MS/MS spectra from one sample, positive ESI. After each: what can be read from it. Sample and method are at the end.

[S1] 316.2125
81.070 166 C6H9+
84.081 82 C5H10N+
102.091 999 C5H12NO+
103.095 38
115.039 114 C5H7O3+
123.116 195 C9H15+
128.107 48 C7H14NO+
316.211 663 precursor
Assignment: Likely formula C16H29NO5 ([M+H]+, ion C16H30NO5+). Class: Fatty Acyls. Eluted at 2.6 min.
Structure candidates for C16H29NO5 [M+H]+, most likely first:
  COC(=O)CCC(=O)OCCN1C(C)(C)CC(O)CC1(C)C 10%
  CC1(C)CC(OC(=O)CCCC(=O)O)CC(C)(C)N1CCO (in silico) 3%
  COC(=O)CCC(=O)OC1CC(C)(C)N(CCO)C(C)(C)C1 (in silico) 3%
  something else 84%

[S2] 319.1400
81.045 36 C4H5N2+
110.060 35 C6H8NO+
111.066 28 C4H7N4+
123.066 461 C5H7N4+
124.071 41
217.106 36 C11H13N4O+
228.015 48
229.109 83
230.116 298 C14H16NO2+ (loss of CH3N3O2)
231.118 50
233.104 54
245.103 260 C12H13N4O2+ (loss of C3H6O2)
246.109 40
247.116 75 C12H15N4O2+ (loss of C3H4O2)
257.102 111 C13H13N4O2+ (loss of C2H6O2)
258.112 58
261.098 495 C12H13N4O3+ (loss of C3H6O)
262.102 97
273.099 30
275.114 355 C13H15N4O3+ (loss of C2H4O)
276.117 76
291.145 345 C14H19N4O3+ (loss of CO)
292.147 78
319.140 999 precursor
Assignment: Likely formula C15H18N4O4 ([M+H]+, ion C15H19N4O4+). Eluted at 4.2 min.
Structure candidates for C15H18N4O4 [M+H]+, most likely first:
  COc1cc(Cc2cnc(NC=O)nc2N)cc(OC)c1OC 30%
  something else 70%

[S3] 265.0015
109.010 50 C6H5S+
137.005 35
144.006 40
153.001 32
157.013 57 C7H9S2+
170.993 98 C7H7OS2+ (loss of C2H6O2S)
175.977 35
184.972 90 C7H5O2S2+ (loss of C2H8OS)
185.008 87 C8H9OS2+ (loss of CH4O2S)
188.950 56 C6H5OS3+ (loss of C3H8O2)
197.980 65
198.989 50 C8H7O2S2+ (loss of CH6OS)
203.973 64
213.004 127 C9H9O2S2+ (loss of H4OS)
216.944 635 C7H5O2S3+ (loss of C2H8O)
216.999 49 C8H9O3S2+ (loss of CH4S)
217.947 69
218.941 50
230.960 282 C8H7O2S3+ (loss of CH6O)
231.968 999 C8H8O2S3+•
232.970 145
233.963 87
246.991 498 C9H11O2S3+ (loss of H2O)
247.995 76
248.986 47
265.001 467 precursor
Assignment: Likely formula C9H12O3S3 ([M+H]+, ion C9H13O3S3+). Class: Phenols. Eluted at 6.4 min.

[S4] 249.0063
97.010 104 C5H5S+
109.028 180 C6H5O2+
125.005 179 C6H5OS+
130.028 438
140.999 87 C6H5O2S+
153.000 279 C7H5O2S+ (loss of C2H8S2)
154.007 108 C7H6O2S+•
155.015 69 C7H7O2S+ (loss of C2H6S2)
156.977 146 C6H5OS2+ (loss of C3H8OS)
157.031 68 C7H9O2S+ (loss of C2H4S2)
157.985 107 C6H6OS2+•
158.992 169 C6H7OS2+ (loss of C3H6OS)
167.015 152 C8H7O2S+ (loss of CH6S2)
170.957 72
184.972 700 C7H5O2S2+ (loss of C2H8S)
185.980 693 C7H6O2S2+•
186.987 763 C7H7O2S2+ (loss of C2H6S)
187.990 86
201.003 825 C8H9O2S2+ (loss of CH4S)
202.011 645 C8H10O2S2+•
203.012 74
216.945 92
218.960 415 C7H7O2S3+ (loss of C2H6)
221.071 109
231.967 112
233.983 711 C8H10O2S3+•
234.986 122
249.007 999 precursor
Assignment: Likely formula C9H12O2S3 ([M+H]+, ion C9H13O2S3+). Class: Phenols. Eluted at 8.1 min.
Structure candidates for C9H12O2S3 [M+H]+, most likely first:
  CSc1cc(O)c(SC)c(SC)c1O 30%
  CSc1c(O)cc(O)c(SC)c1SC (in silico) 5%
  CSc1cc(O)c(O)c(SC)c1SC (in silico) 3%
  something else 62%

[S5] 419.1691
91.054 43 C7H7+
119.049 999 C8H7O+
120.052 66
129.054 41 C6H9O3+
265.106 70 C14H17O5+
283.117 288 C14H19O6+
Assignment: Likely formula C22H26O8 ([M+H]+, ion C22H27O8+). Class: Benzene and substituted derivatives. Eluted at 8.7 min.

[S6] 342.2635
72.044 71 C3H6NO+
79.054 61 C6H7+
81.069 160 C6H9+
83.085 51 C6H11+
90.055 999 C3H8NO2+
93.070 105 C7H9+
95.085 226 C7H11+
107.085 46 C8H11+
109.101 82 C8H13+
121.100 72 C9H13+
306.242 78 C19H32NO2+ (loss of 2 H2O)
324.254 377 C19H34NO3+ (loss of H2O)
325.258 67
342.264 598 precursor
Assignment: The ion is C19H36NO4+. Eluted at 9.3 min.

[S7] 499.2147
195.062 76 C8H12NaO4+
213.073 83 C8H14NaO5+
223.093 134 C10H16NaO4+
281.100 45
299.109 93 C12H20NaO7+
309.132 143
499.214 999 precursor
Assignment: Likely formula C22H36O11 ([M+Na]+, ion C22H36NaO11+). Class: Carboxylic acids and derivatives. Eluted at 9.3 min.
Structure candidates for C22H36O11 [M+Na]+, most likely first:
  CCOC(=O)CC(C)OC(=O)CC(C)OC(=O)CC(C)OC(=O)CC(C)OC(=O)CC(C)O (in silico) 20%
  something else 80%

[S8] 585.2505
195.062 207 C8H12NaO4+
213.072 136 C8H14NaO5+
223.094 190
281.100 230
299.109 186
309.131 225
385.146 81
395.168 110
481.204 49
585.251 999 precursor
Assignment: Likely formula C26H42O13 ([M+Na]+, ion C26H42NaO13+). Class: Carboxylic acids and derivatives. Eluted at 10.2 min.
Structure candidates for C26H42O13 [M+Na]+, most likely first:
  CCOC(=O)CC(C)OC(=O)CC(C)OC(=O)CC(C)OC(=O)CC(C)OC(=O)CC(C)OC(=O)CC(C)O (in silico) 15%
  something else 85%

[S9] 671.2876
195.062 144 C8H12NaO4+
213.072 83 C8H14NaO5+
223.094 120 C10H16NaO4+
281.099 337
282.105 44
299.111 162
309.131 283
310.135 27
367.138 131
385.146 164
386.150 30
395.168 188
396.173 40
471.183 66
481.204 83
671.288 999 precursor
Assignment: Likely formula C30H48O15 ([M+Na]+, ion C30H48NaO15+). Class: Carboxylic acids and derivatives. Eluted at 10.9 min.

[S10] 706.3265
69.033 653 C4H5O+
87.043 37
155.070 999 C8H11O3+
156.073 78
173.080 57 C8H13O4+
195.063 81
241.106 100 C12H17O5+
281.100 231 C14H17O6+
327.143 53 C16H23O7+
345.152 45 C16H25O8+
367.136 252 C18H23O8+
431.196 68
453.174 129 C22H29O10+
539.210 106
625.247 52 C30H41O14+ (loss of C2H11NO2)
689.302 111 C32H49O16+ (loss of NH3)
706.326 812 precursor
Assignment: Likely formula C32H48O16 ([M+NH4]+, ion C32H52NO16+). Another ion of the same compound would help confirm this. Eluted at 11.9 min.

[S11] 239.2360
67.053 121 C5H7+
69.069 64 C5H9+
71.085 325 C5H11+
81.070 534 C6H9+
83.085 276 C6H11+
85.101 504 C6H13+
93.070 55 C7H9+
95.085 999 C7H11+
96.089 66
97.101 144 C7H13+
109.101 426 C8H13+
123.116 153 C9H15+
137.132 67 C10H17+
239.236 77 precursor
Assignment: The ion is C16H31O+. Class: Fatty Acyls. Possibly formed in the source. Eluted at 15.8 min.

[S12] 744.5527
81.070 288 C6H9+
83.086 238 C6H11+
86.060 485 C4H8NO+
95.085 437 C7H11+
97.101 288 C7H13+
107.086 82
109.101 246 C8H13+
111.117 116 C8H15+
119.086 189 C9H11+
121.101 233 C9H13+
123.117 128 C9H15+
135.116 228 C10H15+
137.133 119
149.132 124 C11H17+
163.147 65 C12H19+
195.002 75
199.145 71
233.227 65 C17H29+
251.238 71 C17H31O+
265.255 97
325.275 79 C23H35N+•
563.502 199 C36H67O4+
589.518 736 C38H69O4+
590.522 311
591.528 85
603.533 510 C39H71O4+
604.538 156
744.552 999 precursor
Assignment: PE 36:2, C41H78NO8P, [M+H]+; phosphatidylethanolamine by its class-specific fragments. Only the total of carbons and double bonds is known. Eluted at 19.2 min.

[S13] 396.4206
71.085 17
74.097 43 C4H12N+
85.101 23 C6H13+
88.076 24 C4H10NO+
95.085 24 C7H11+
102.091 19
128.143 21
130.159 531 C8H20N+
131.163 31
144.138 22 C8H18NO+
284.295 151 C18H38NO+
285.298 21
340.357 468 C22H46NO+ (loss of C4H8)
341.361 87
344.881 28
359.903 20
396.420 999 precursor
Assignment: Likely formula C26H53NO ([M+H]+, ion C26H54NO+). Class: Fatty Acyls. Eluted at 20.8 min.
Structure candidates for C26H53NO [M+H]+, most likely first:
  N,N-dibutyloctadecanamide, CCCCCCCCCCCCCCCCCC(=O)N(CCCC)CCCC 35%
  N,N-bis(2-methylpropyl)octadecanamide, CCCCCCCCCCCCCCCCCC(=O)N(CC(C)C)CC(C)C 7%
  something else 58%

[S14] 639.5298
70.065 254 C4H8N+
115.086 999 C5H11N2O+
116.070 321 C5H10NO2+
133.096 57 C5H13N2O2+
159.076 66 C6H11N2O3+
351.301 52
352.286 104 C21H38NO3+
353.287 61
639.530 766 precursor
Assignment: Likely formula C37H70N2O6 ([M+H]+, ion C37H71N2O6+). Class: Carboxylic acids and derivatives. Eluted at 21.4 min.

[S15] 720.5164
69.069 78 C5H9+
71.085 125 C5H11+
81.069 277 C6H9+
83.085 231 C6H11+
85.101 242 C6H13+
95.085 436 C7H11+
97.100 213 C7H13+
109.100 313 C8H13+
111.116 118 C8H15+
121.100 88 C9H13+
123.116 156 C9H15+
135.116 97 C10H15+
137.132 108 C10H17+
151.147 70 C11H19+
155.010 66 C3H8O5P+
239.237 275 C16H31O+
257.246 85 C16H33O2+
282.279 70 C18H36NO+
313.273 274 C19H37O3+
325.273 83 C20H37O3+
341.269 127 C20H37O4+
563.506 245 C36H67O4+
564.505 109
577.517 64 C37H69O4+
579.498 626 C36H67O5+
580.502 214
718.540 152
720.516 999 precursor
Assignment: Ion formula probably C38H75NO9P+. Eluted at 22.8 min.

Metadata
Sample origin: Burkholderia cenocepacia
Instrument: impact II
Preparation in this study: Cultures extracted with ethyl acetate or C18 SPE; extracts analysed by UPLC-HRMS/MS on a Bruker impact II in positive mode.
Medium: M9 minimal medium
Method: positive mode, impact II
Extract: ethyl acetate
Strain: J2315
Genotype: wild type
Project: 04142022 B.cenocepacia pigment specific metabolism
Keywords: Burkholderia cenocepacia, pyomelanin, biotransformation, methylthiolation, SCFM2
